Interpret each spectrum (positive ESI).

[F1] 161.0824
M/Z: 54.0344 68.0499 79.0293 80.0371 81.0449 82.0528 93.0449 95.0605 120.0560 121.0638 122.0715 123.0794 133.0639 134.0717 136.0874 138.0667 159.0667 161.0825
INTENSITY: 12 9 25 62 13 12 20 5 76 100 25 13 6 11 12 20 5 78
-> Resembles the [M+H-H2O]+ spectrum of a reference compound (CCc1noc(C2CN=CNC2)n1, m/z 163.0978); the precursor differs by -H2. (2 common, 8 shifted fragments) That gives C8H9N4+. The link is tentative. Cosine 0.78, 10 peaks. RT 9.5 min.
Peak formulas, by exact mass: 54.0344: C3H4N+; 79.0293: C4H3N2+; 80.0371: C4H4N2+•; 81.0449: C4H5N2+; 93.0449: C5H5N2+; 95.0605: C5H7N2+; 120.0560: C6H6N3+; 121.0638: C6H7N3+•; 122.0715: C6H8N3+; 134.0717: C7H8N3+; 161.0825: C8H9N4+ precursor

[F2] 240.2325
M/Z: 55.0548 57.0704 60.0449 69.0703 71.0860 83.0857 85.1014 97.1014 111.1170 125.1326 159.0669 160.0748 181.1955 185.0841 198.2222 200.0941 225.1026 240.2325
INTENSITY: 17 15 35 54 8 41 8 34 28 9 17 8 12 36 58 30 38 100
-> The ion is C15H30NO+. RT 9.6 min.
Peak formulas, by exact mass: 55.0548: C4H7+; 57.0704: C4H9+; 60.0449: C2H6NO+; 69.0703: C5H9+; 71.0860: C5H11+; 83.0857: C6H11+; 85.1014: C6H13+; 97.1014: C7H13+; 111.1170: C8H15+; 125.1326: C9H17+; 181.1955: C13H25+; 198.2222: C13H28N+; 240.2325: C15H30NO+ precursor

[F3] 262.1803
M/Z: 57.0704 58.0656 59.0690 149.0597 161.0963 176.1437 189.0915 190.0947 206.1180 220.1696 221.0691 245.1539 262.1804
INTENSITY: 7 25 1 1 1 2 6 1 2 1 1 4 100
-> The ion is C16H24NO2+. RT 9.6 min.
Peak formulas, by exact mass: 57.0704: C4H9+; 58.0656: C3H8N+; 149.0597: C9H9O2+; 161.0963: C11H13O+; 176.1437: C12H18N+; 189.0915: C12H13O2+; 206.1180: C12H16NO2+; 220.1696: C14H22NO+; 245.1539: C16H21O2+; 262.1804: C16H24NO2+ precursor

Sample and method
Organism or sample type: Rattus norvegicus
Instrument: Q Exactive
Sex: female
Title: Nicotine Feeding Response Metabolomics
